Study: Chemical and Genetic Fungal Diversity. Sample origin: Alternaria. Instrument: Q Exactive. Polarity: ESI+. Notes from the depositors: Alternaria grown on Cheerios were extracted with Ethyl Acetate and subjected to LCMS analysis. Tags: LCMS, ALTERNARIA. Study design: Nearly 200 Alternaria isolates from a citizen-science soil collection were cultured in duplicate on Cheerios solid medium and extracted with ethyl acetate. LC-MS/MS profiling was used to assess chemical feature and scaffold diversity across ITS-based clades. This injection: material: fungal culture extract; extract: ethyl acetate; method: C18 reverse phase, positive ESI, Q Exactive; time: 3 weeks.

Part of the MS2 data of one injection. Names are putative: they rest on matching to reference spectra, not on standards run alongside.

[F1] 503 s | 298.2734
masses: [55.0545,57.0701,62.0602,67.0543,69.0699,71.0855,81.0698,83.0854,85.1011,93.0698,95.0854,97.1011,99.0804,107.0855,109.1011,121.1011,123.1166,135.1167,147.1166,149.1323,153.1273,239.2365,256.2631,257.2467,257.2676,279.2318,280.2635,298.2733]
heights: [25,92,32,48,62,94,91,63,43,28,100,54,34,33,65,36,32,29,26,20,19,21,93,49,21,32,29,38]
Composition C18H36NO2+; not identified further.

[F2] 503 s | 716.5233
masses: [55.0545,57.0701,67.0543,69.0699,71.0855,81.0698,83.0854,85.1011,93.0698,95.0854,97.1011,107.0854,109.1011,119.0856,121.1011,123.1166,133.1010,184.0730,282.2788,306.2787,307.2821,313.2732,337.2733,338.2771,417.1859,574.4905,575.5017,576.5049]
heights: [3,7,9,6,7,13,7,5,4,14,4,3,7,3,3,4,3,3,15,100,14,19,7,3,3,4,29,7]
[M+H]+ of PE 34:2, C39H74NO8P.

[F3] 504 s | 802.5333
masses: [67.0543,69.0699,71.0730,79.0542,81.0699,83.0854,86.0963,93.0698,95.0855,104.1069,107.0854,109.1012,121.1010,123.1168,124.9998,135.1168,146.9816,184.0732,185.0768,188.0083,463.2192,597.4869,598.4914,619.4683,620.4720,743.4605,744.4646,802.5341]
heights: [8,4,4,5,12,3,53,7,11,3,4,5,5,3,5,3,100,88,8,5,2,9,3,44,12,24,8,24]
Composition C44H78NNaO8P+; not identified further. Likely class: Glycerophospholipids.

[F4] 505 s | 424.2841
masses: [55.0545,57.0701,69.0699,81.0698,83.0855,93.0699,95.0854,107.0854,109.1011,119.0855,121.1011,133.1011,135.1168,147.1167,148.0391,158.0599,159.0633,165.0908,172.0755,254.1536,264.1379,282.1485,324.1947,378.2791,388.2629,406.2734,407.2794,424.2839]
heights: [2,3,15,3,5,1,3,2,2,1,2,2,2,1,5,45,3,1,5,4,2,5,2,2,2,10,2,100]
Composition C27H38NO3+; not identified further.

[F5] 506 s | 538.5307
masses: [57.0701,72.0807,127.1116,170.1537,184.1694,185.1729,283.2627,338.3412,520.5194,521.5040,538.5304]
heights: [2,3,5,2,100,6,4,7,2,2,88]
Likely formula C33H67N3O2 ([M+H]+, ion C33H68N3O2+). Likely class: Fatty Acyls.
Possible structures for C33H67N3O2 [M+H]+ (probability): CCCCCCCCCCCCCCCCCC(=O)NCCCCNCCCNC(=O)CCCCCCC (in silico), p=18%; something else, p=82%

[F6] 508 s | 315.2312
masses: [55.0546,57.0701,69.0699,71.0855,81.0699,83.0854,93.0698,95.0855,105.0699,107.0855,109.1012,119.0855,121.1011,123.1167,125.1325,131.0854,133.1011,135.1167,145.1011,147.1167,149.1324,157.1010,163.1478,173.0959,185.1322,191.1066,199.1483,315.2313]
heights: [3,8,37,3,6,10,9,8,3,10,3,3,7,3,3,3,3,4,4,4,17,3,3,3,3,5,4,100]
Composition C21H31O2+; not identified further.

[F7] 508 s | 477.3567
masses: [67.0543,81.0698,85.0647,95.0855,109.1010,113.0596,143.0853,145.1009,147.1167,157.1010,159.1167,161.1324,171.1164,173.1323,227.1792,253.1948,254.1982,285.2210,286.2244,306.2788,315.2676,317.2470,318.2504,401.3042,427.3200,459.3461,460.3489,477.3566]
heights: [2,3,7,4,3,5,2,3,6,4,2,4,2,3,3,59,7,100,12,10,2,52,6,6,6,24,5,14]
Composition C29H49O5+; not identified further.

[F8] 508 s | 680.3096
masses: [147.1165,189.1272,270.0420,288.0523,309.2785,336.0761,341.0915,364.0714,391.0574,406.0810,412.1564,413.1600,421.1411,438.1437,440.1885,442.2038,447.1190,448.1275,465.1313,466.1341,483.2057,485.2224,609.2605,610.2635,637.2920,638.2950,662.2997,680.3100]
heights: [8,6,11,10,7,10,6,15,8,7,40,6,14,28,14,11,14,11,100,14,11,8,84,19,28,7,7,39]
Not annotated.

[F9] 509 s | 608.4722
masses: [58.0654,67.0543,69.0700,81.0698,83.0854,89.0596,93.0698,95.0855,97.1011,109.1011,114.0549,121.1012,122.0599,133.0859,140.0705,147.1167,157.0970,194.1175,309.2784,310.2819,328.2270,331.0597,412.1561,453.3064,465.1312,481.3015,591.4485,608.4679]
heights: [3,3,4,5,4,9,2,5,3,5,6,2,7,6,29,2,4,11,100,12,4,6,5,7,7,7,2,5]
Composition C32H66NO9+; not identified further.

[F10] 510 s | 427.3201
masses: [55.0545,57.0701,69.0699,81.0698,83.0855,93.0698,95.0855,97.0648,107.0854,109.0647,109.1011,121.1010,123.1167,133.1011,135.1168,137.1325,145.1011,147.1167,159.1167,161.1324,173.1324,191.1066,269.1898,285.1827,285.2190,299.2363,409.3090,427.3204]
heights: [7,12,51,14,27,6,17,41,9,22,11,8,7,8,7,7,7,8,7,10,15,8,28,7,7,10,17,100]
Composition C28H43O3+; not identified further. Likely class: Steroids and steroid derivatives.

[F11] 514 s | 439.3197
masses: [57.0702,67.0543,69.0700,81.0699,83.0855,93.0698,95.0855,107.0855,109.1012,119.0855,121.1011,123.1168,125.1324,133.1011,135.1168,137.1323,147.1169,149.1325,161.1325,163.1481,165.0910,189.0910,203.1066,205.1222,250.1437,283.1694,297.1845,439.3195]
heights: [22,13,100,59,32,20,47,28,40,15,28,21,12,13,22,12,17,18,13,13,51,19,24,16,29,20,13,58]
Composition C29H43O3+; not identified further.

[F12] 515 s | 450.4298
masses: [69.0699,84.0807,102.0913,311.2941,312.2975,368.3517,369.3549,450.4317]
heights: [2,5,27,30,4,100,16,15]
Composition C29H56NO2+; not identified further.

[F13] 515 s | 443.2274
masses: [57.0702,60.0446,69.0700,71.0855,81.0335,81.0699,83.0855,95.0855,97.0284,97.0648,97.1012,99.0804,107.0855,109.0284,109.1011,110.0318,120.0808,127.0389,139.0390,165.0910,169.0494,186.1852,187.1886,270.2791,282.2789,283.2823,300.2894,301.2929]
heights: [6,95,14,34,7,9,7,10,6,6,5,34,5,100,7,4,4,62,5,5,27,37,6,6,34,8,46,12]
Composition C22H35O9+; not identified further.

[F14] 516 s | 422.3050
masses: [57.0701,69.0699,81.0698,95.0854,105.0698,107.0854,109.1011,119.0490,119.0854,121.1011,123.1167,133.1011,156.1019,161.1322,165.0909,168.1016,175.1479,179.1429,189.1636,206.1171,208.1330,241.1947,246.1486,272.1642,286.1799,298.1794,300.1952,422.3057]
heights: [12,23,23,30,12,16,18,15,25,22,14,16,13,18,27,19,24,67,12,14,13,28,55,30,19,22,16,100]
Ion formula probably C28H40NO2+.

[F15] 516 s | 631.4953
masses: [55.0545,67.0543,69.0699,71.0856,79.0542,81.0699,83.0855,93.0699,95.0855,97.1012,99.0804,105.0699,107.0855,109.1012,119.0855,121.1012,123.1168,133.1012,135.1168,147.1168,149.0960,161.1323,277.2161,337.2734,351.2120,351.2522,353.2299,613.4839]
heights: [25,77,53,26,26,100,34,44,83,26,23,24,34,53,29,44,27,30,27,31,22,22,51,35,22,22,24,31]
Likely formula C39H66O6 ([M+H]+, ion C39H67O6+). Likely class: Glycerolipids.

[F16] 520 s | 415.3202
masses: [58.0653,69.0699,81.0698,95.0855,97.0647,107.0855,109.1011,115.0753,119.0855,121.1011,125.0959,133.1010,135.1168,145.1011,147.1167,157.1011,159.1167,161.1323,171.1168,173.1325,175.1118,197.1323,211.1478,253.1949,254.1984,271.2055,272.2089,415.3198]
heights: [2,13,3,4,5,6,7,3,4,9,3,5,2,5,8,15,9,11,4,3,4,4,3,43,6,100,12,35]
Putatively diosgenin (C27H42O3, [M+H]+): CC1CCC2(OC1)OC1CC3C4CC=C5CC(O)CCC5(C)C4CCC3(C)C1C2C

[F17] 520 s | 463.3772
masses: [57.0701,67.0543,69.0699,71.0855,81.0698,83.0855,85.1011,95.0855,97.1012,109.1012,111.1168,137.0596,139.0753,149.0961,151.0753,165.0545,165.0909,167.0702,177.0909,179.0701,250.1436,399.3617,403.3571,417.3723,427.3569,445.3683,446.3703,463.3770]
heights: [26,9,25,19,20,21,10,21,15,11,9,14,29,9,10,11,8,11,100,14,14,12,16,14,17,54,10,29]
Composition C29H51O4+; not identified further.

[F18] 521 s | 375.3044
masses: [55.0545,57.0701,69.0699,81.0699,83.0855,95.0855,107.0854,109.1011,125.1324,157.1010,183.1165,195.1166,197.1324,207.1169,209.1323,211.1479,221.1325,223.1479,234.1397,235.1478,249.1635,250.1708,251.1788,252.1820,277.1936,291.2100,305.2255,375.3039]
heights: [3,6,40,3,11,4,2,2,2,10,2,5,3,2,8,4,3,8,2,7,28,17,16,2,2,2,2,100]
Composition C28H39+; not identified further.

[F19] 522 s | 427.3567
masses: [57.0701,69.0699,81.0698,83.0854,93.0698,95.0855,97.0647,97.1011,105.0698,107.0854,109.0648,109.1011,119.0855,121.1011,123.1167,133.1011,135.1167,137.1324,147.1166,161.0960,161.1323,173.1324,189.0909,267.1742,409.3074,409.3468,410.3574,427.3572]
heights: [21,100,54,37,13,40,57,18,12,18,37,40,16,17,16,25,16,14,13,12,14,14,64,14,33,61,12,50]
Composition C29H47O2+; not identified further. Likely class: Steroids and steroid derivatives.

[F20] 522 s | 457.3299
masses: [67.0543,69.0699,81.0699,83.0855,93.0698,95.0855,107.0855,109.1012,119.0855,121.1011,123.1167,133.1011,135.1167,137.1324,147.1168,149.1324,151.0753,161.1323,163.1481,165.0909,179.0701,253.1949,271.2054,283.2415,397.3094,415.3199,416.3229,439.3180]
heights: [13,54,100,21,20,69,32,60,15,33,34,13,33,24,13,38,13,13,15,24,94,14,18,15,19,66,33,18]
Composition C29H45O4+; not identified further. Likely class: Prenol lipids.
